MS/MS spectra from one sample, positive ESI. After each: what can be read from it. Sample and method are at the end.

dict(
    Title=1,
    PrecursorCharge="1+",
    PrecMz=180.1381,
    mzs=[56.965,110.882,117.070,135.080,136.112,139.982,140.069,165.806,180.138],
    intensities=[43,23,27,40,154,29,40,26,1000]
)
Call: Ion formula C11H18NO+; adduct and structure open. Retention 61 s.
Annotated peaks: 117.070: C9H9+ | 135.080: C9H11O+ | 136.112: C9H14N+ | 180.138: precursor

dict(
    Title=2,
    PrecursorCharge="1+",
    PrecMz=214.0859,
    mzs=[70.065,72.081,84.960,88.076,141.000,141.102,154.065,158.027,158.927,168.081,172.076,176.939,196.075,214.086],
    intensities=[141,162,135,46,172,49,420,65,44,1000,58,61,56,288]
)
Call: C13H12NO2+; most likely C13H11NO2 as [M+H]+. No structure assigned. Retention 115 s.
Annotated peaks: 154.065: C11H8N+ | 168.081: C12H10N+ | 172.076: C11H10NO+ | 196.075: C13H10NO+ | 214.086: precursor

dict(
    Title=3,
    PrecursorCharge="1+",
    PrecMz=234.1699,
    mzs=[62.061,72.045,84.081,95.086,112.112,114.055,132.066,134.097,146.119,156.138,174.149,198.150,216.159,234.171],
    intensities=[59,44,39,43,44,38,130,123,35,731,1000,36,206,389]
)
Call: C11H24NO4+; most likely C11H23NO4 as [M+H]+. No structure assigned. Retention 113 s.
Structure candidates for C11H23NO4 [M+H]+, most likely first: 0.10 CCCCCC(O)C(CC(=O)O)NCCO (in silico) | 0.90 not listed
Annotated peaks: 62.061: C2H8NO+ | 72.045: C3H6NO+ | 95.086: C7H11+ | 112.112: C7H14N+ | 132.066: C5H10NO3+ | 134.097: C9H12N+ | 156.138: C9H18NO+ | 174.149: C9H20NO2+ | 216.159: C11H22NO3+ | 234.171: precursor

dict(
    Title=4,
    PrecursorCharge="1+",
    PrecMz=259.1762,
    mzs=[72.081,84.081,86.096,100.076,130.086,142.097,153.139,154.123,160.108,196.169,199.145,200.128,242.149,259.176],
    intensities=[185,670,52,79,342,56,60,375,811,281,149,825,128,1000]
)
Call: C11H23N4O3+; most likely C11H22N4O3 as [M+H]+. No structure assigned. Class: Carboxylic acids and derivatives. Retention 51 s.
Structure candidates for C11H22N4O3 [M+H]+, most likely first: 0.19 CC(C)C(NC(=O)CCCCNC(=N)N)C(=O)O (in silico) | 0.81 not listed
Annotated peaks: 72.081: C4H10N+ | 84.081: C5H10N+ | 86.096: C5H12N+ | 100.076: C5H10NO+ | 130.086: C6H12NO2+ | 142.097: C6H12N3O+ | 153.139: C9H17N2+ | 154.123: C9H16NO+ | 160.108: C6H14N3O2+ | 199.145: C10H19N2O2+ | 200.128: C10H18NO3+ | 242.149: C11H20N3O3+ | 259.176: precursor

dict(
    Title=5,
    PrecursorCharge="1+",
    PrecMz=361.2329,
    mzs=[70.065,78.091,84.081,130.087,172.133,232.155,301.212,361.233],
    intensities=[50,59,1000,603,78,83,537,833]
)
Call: C17H33N2O6+; most likely C17H32N2O6 as [M+H]+. No structure assigned. Class: Carboxylic acids and derivatives. Retention 103 s.
Annotated peaks: 70.065: C4H8N+ | 84.081: C5H10N+ | 130.087: C6H12NO2+ | 172.133: C9H18NO2+ | 232.155: C11H22NO4+ | 301.212: C15H29N2O4+ | 361.233: precursor

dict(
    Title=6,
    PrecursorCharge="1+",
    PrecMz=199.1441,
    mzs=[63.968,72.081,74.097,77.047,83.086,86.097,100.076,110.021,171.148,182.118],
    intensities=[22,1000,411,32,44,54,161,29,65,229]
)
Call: Ion formula C10H19N2O2+; adduct and structure open. Retention 112 s.
Annotated peaks: 72.081: C4H10N+ | 74.097: C4H12N+ | 83.086: C6H11+ | 86.097: C5H12N+ | 100.076: C5H10NO+ | 171.148: C9H19N2O+ | 182.118: C10H16NO2+

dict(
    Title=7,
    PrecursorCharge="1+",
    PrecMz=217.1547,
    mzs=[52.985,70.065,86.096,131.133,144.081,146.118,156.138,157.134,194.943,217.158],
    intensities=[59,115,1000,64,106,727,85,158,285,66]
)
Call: C10H21N2O3+; most likely C10H20N2O3 as [M+H]+. No structure assigned. Class: Carboxylic acids and derivatives. Retention 117 s.
Annotated peaks: 70.065: C4H8N+ | 86.096: C5H12N+ | 146.118: C7H16NO2+ | 156.138: C9H18NO+ | 157.134: C8H17N2O+

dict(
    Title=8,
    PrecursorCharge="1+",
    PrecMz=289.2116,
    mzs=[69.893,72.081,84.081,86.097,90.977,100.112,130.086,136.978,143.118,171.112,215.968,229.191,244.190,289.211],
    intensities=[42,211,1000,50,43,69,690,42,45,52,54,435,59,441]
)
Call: C14H29N2O4+; most likely C14H28N2O4 as [M+H]+. No structure assigned. Class: Carboxylic acids and derivatives. Retention 62 s.
Annotated peaks: 72.081: C4H10N+ | 84.081: C5H10N+ | 86.097: C5H12N+ | 100.112: C6H14N+ | 130.086: C6H12NO2+ | 143.118: C7H15N2O+ | 171.112: C8H15N2O2+ | 229.191: C12H25N2O2+ | 244.190: C13H26NO3+ | 289.211: precursor

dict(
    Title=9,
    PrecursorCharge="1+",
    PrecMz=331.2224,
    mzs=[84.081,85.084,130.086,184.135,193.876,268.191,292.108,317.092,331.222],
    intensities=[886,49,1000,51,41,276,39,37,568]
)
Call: C16H31N2O5+; most likely C16H30N2O5 as [M+H]+. No structure assigned. Class: Carboxylic acids and derivatives. Retention 76 s.
Structure candidates for C16H30N2O5 [M+H]+, most likely first: 0.12 NC(CCCCNC(=O)CCCCCCCCC(=O)O)C(=O)O (in silico) | 0.07 NCCCCC(NC(=O)CCCCCCCCC(=O)O)C(=O)O (in silico) | 0.81 not listed
Annotated peaks: 84.081: C5H10N+ | 130.086: C6H12NO2+ | 268.191: C15H26NO3+ | 331.222: precursor

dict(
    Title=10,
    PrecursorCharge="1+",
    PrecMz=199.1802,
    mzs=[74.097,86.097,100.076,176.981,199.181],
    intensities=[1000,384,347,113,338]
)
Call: C11H23N2O+; most likely C11H22N2O as [M+H]+. No structure assigned. Class: Organic carbonic acids and derivatives. Retention 97 s.
Structure candidates for C11H22N2O [M+H]+, most likely first: 0.20 3-cyclohexyl-1,1-diethylurea, CCN(CC)C(=O)NC1CCCCC1 | 0.80 not listed
Annotated peaks: 74.097: C4H12N+ | 86.097: C5H12N+ | 100.076: C5H10NO+ | 199.181: precursor

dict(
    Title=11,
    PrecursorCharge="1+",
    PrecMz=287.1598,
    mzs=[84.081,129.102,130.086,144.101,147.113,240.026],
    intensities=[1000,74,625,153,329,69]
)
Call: Tentative composition C13H23N2O5+. Class: Carboxylic acids and derivatives. Retention 46 s.
Annotated peaks: 84.081: C5H10N+ | 129.102: C6H13N2O+ | 130.086: C6H12NO2+ | 144.101: C7H14NO2+ | 147.113: C6H15N2O2+

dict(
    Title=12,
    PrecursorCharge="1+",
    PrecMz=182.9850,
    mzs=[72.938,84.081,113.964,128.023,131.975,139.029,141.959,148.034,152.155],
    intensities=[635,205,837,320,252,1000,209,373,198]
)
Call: No annotation. Retention 108 s.

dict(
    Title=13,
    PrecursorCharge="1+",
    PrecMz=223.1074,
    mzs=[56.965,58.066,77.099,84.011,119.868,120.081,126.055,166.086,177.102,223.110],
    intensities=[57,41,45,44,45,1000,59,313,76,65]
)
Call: [M+H]+ of C11H14N2O3: Glycyl-phenylalanine, NCC(=O)NC(Cc1ccccc1)C(=O)O, or an isomer much like it. Class: Carboxylic acids and derivatives. Retention 50 s.
Structure candidates for C11H14N2O3 [M+H]+, most likely first: 0.92 Glycyl-phenylalanine, NCC(=O)NC(Cc1ccccc1)C(=O)O | 0.08 not listed
Annotated peaks: 58.066: C3H8N+ | 120.081: C8H10N+ | 126.055: C6H8NO2+ | 166.086: C9H12NO2+ | 177.102: C10H13N2O+

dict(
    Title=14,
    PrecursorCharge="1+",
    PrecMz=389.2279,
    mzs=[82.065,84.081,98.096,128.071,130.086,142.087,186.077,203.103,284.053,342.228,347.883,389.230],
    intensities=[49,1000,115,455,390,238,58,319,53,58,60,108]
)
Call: C18H33N2O7+; most likely C18H32N2O7 as [M+H]+. No structure assigned. Class: Carboxylic acids and derivatives. Retention 110 s.
Annotated peaks: 82.065: C5H8N+ | 84.081: C5H10N+ | 98.096: C6H12N+ | 128.071: C6H10NO2+ | 130.086: C6H12NO2+ | 142.087: C7H12NO2+ | 203.103: C8H15N2O4+ | 389.230: precursor

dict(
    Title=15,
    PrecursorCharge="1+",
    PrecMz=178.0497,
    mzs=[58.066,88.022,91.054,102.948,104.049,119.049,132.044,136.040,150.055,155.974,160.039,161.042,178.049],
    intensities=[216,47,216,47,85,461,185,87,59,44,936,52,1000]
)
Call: Ion formula C9H8NO3+; adduct and structure open. Retention 108 s.
Annotated peaks: 91.054: C7H7+ | 104.049: C7H6N+ | 119.049: C8H7O+ | 132.044: C8H6NO+ | 136.040: C7H6NO2+ | 150.055: C8H8NO2+ | 160.039: C9H6NO2+ | 178.049: precursor

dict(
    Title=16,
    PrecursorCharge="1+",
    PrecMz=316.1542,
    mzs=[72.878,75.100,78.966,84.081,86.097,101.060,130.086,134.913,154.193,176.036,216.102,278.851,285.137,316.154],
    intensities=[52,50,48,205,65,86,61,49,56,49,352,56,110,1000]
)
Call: Ion formula C18H22NO4+; adduct and structure open. Retention 78 s.
Annotated peaks: 84.081: C5H10N+ | 86.097: C5H12N+ | 101.060: C5H9O2+ | 130.086: C6H12NO2+ | 216.102: C13H14NO2+ | 285.137: C17H19NO3+• | 316.154: precursor

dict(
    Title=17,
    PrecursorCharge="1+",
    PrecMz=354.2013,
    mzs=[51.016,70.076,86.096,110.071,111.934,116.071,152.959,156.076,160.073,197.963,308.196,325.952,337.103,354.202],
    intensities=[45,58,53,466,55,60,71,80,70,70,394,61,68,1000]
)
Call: C17H28N3O5+; most likely C17H27N3O5 as [M+H]+. No structure assigned. Class: Carboxylic acids and derivatives. Retention 71 s.
Structure candidates for C17H27N3O5 [M+H]+, most likely first: 0.15 O=C(O)CCCCCCCCCC(=O)NC(Cc1cnc[nH]1)C(=O)O (in silico) | 0.05 CCCCCC1OC(O)CC1n1cnc(CC(NC(C)=O)C(=O)O)c1 | 0.80 not listed
Annotated peaks: 86.096: C5H12N+ | 110.071: C5H8N3+ | 116.071: C5H10NO2+ | 156.076: C6H10N3O2+ | 308.196: C16H26N3O3+ | 354.202: precursor

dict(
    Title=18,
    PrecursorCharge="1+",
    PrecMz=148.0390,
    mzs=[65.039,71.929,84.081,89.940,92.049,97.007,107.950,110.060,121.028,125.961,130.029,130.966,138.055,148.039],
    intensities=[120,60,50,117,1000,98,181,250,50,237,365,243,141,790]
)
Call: Ion formula C8H6NO2+; adduct and structure open. Retention 101 s.
Structure candidates for C8H7NO3 [M+H-H2O]+, most likely first: 0.24 Formylanthranilic acid, O=CNc1ccccc1C(=O)O | 0.03 Isatinic acid, Nc1ccccc1C(=O)C(=O)O | 0.73 not listed
Annotated peaks: 65.039: C5H5+ | 92.049: C6H6N+ | 121.028: C7H5O2+ | 148.039: precursor

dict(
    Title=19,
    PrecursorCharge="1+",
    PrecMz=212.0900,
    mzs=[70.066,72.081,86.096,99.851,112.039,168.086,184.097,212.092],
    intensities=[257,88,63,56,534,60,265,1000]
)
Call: Ion formula C10H14NO4+; adduct and structure open. Retention 51 s.
Annotated peaks: 70.066: C4H8N+ | 72.081: C4H10N+ | 112.039: C5H6NO2+ | 184.097: C9H14NO3+ | 212.092: precursor

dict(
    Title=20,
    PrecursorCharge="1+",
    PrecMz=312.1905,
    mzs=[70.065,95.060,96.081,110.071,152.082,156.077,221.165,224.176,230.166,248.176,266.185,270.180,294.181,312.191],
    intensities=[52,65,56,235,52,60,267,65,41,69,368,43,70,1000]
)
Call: C15H26N3O4+; most likely C15H25N3O4 as [M+H]+. No structure assigned. Class: Carboxylic acids and derivatives. Retention 102 s.
Structure candidates for C15H25N3O4 [M+H]+, most likely first: 0.21 CCCCCC1OC(O)CC1n1cnc(CC(N)C(=O)O)c1 | 0.04 3-hydroxynonanoyl histidine, CCCCCCC(O)CC(=O)NC(Cc1cnc[nH]1)C(=O)O (in silico) | 0.75 not listed
Annotated peaks: 70.065: C4H8N+ | 95.060: C5H7N2+ | 96.081: C6H10N+ | 110.071: C5H8N3+ | 152.082: C7H10N3O+ | 156.077: C6H10N3O2+ | 221.165: C13H21N2O+ | 224.176: C12H22N3O+ | 230.166: C14H20N3+ | 248.176: C14H22N3O+ | 266.185: C14H24N3O2+ | 270.180: C13H24N3O3+ | 294.181: C15H24N3O3+ | 312.191: precursor

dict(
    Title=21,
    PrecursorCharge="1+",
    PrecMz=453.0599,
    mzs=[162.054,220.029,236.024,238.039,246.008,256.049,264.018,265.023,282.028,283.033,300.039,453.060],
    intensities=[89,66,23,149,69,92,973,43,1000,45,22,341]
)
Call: No annotation. Retention 98 s.

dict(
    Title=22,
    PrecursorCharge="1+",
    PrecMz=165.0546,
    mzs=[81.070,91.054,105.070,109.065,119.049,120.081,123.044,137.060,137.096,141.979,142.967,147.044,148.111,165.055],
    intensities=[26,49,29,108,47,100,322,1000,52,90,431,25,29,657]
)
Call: Ion formula C9H9O3+; adduct and structure open. Retention 69 s.
Annotated peaks: 91.054: C7H7+ | 109.065: C7H9O+ | 119.049: C8H7O+ | 123.044: C7H7O2+ | 137.060: C8H9O2+ | 165.055: precursor

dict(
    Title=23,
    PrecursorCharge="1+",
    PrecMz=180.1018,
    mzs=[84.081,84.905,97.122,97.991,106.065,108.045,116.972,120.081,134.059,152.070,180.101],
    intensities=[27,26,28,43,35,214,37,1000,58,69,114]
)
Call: C10H14NO2+; most likely C10H13NO2 as [M+H]+. No structure assigned. Retention 79 s.
Structure candidates for C10H13NO2 [M+H]+, most likely first: 0.06 N-[4-(2-hydroxyethyl)phenyl]acetamide, CC(=O)Nc1ccc(CCO)cc1 | 0.04 Methyl l-phenylalaninate, COC(=O)C(N)Cc1ccccc1 | 0.90 not listed
Annotated peaks: 108.045: C6H6NO+ | 120.081: C8H10N+ | 134.059: C8H8NO+ | 152.070: C8H10NO2+ | 180.101: precursor

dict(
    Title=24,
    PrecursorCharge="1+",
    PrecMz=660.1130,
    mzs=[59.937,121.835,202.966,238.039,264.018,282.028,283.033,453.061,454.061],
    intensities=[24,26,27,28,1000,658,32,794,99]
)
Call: No confident match or formula. Retention 100 s.

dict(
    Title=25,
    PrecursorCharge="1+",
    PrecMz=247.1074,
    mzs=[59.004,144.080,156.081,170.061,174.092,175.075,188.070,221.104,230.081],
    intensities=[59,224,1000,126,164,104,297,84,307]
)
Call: C13H15N2O3+; most likely C13H14N2O3 as [M+H]+. No structure assigned. Retention 87 s.
Structure candidates for C13H14N2O3 [M+H]+, most likely first: 0.36 O=C(O)C1Cc2c([nH]c3ccccc23)C(CO)N1 | 0.04 N-Acetyltryptophan, CC(=O)NC(Cc1c[nH]c2ccccc12)C(=O)O | 0.60 not listed
Annotated peaks: 144.080: C10H10N+ | 156.081: C11H10N+ | 170.061: C11H8NO+ | 174.092: C11H12NO+ | 175.075: C11H11O2+ | 188.070: C11H10NO2+ | 230.081: C13H12NO3+

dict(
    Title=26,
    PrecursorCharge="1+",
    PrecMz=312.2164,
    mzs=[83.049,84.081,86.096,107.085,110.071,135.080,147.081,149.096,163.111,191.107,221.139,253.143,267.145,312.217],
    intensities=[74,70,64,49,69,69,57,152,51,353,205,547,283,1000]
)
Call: C17H30NO4+; most likely C17H30NO4 as [M]+. No structure assigned. Retention 128 s.
Structure candidates for C17H30NO4 [M]+, most likely first: 0.11 C[N+](C)(C)CCOC(=O)CC1CCC(=O)C1CC=CCCO (in silico) | 0.89 not listed
Annotated peaks: 83.049: C5H7O+ | 84.081: C5H10N+ | 86.096: C5H12N+ | 107.085: C8H11+ | 135.080: C9H11O+ | 147.081: C10H11O+ | 149.096: C10H13O+ | 163.111: C11H15O+ | 253.143: C14H21O4+ | 312.217: precursor

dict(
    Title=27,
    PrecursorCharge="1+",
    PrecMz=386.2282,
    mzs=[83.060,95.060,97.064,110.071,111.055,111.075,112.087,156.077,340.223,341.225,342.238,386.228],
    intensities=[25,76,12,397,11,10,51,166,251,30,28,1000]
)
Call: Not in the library, but it fragments like a known compound (CCCCCC(C)NC(Cc1cnc[nH]1)C(=O)O) offset by +132.0423 = +C5H8O4. Formula C18H31N3O6, [M+H]+. Retention 98 s.
Annotated peaks: 83.060: C4H7N2+ | 95.060: C5H7N2+ | 110.071: C5H8N3+ | 112.087: C5H10N3+ | 156.077: C6H10N3O2+ | 340.223: C17H30N3O4+ | 342.238: C17H32N3O4+ | 386.228: precursor

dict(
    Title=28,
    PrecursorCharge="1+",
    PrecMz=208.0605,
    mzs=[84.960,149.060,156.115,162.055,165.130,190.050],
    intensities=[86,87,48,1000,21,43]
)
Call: C10H10NO4+; most likely C10H9NO4 as [M+H]+. No structure assigned. Retention 123 s.
Annotated peaks: 149.060: C9H9O2+ | 162.055: C9H8NO2+ | 190.050: C10H8NO3+

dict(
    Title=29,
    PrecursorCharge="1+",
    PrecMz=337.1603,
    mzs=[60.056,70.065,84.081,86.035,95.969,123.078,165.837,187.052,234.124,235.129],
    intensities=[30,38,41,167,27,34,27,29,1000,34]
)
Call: Not annotated. Retention 120 s.

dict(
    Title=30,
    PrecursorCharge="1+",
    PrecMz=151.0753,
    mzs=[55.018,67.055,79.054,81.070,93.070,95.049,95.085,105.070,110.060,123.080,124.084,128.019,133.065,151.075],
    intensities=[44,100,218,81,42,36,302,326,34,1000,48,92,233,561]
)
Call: Ion formula C9H11O2+; adduct and structure open. Retention 128 s.
Structure candidates for C9H12O3 [M+H-H2O]+, most likely first: 0.12 4-(cyclopenten-1-yl)-4-oxobutanoic acid, O=C(O)CCC(=O)C1=CCCC1 | 0.08 3-(4-oxocyclohex-2-en-1-yl)propanoic acid, O=C(O)CCC1C=CC(=O)CC1 | 0.80 not listed
Annotated peaks: 55.018: C3H3O+ | 67.055: C5H7+ | 79.054: C6H7+ | 81.070: C6H9+ | 93.070: C7H9+ | 95.085: C7H11+ | 105.070: C8H9+ | 123.080: C8H11O+ | 133.065: C9H9O+ | 151.075: precursor

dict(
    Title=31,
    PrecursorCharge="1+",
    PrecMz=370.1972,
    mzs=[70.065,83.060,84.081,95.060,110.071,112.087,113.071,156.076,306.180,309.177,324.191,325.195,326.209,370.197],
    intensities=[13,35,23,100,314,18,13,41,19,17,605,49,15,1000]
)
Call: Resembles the [M+H]+ spectrum of a known compound (O=C(O)C(Cc1cnc[nH]1)NC1CCCC1, m/z 224.1394); the precursor differs by +C6H10O4. Formula C17H27N3O6, [M+H]+. The link is tentative. Retention 127 s.
Annotated peaks: 83.060: C4H7N2+ | 95.060: C5H7N2+ | 110.071: C5H8N3+ | 112.087: C5H10N3+ | 156.076: C6H10N3O2+ | 324.191: C16H26N3O4+ | 370.197: precursor

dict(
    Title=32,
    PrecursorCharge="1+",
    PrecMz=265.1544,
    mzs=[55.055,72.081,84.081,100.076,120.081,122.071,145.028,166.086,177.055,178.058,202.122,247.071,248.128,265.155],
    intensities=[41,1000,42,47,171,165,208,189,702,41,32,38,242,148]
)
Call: Ion formula C14H21N2O3+; adduct and structure open. Class: Cinnamic acids and derivatives. Retention 116 s.
Annotated peaks: 55.055: C4H7+ | 72.081: C4H10N+ | 84.081: C5H10N+ | 100.076: C5H10NO+ | 120.081: C8H10N+ | 145.028: C9H5O2+ | 166.086: C9H12NO2+ | 177.055: C10H9O3+ | 248.128: C14H18NO3+ | 265.155: precursor

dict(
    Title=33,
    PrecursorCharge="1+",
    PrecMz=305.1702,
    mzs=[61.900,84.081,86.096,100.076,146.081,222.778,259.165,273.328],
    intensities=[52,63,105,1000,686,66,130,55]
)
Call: C13H25N2O6+; most likely C13H24N2O6 as [M+H]+. No structure assigned. Class: Carboxylic acids and derivatives. Retention 58 s.
Structure candidates for C13H24N2O6 [M+H]+, most likely first: 0.05 CCC(C)C(NC(=O)C(NC(C)C(=O)O)C(C)O)C(=O)O (in silico) | 0.05 CCC(C)C(NC(=O)C(C)NC(C(=O)O)C(C)O)C(=O)O (in silico) | 0.90 not listed
Annotated peaks: 84.081: C5H10N+ | 86.096: C5H12N+ | 100.076: C5H10NO+ | 146.081: C6H12NO3+ | 259.165: C12H23N2O4+

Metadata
Sample origin: Mus musculus
Instrument: Q Exactive
Study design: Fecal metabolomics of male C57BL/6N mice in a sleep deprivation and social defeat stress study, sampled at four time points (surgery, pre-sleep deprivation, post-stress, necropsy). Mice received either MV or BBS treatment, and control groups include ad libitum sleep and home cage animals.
Material: stool
Latitude and longitude as deposited: 42.06 N, 87.67 W
Extract: methanol-water (1:1)
Time: post stress
Sleep: ad libitum
Treatment: BBS (control)
Strain: C57BL/6N
Method: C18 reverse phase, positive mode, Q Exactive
Data set: ONR Primary - Stool
Keywords: sleep, GNPS, ONR, Stool, Metabolomics
MassIVE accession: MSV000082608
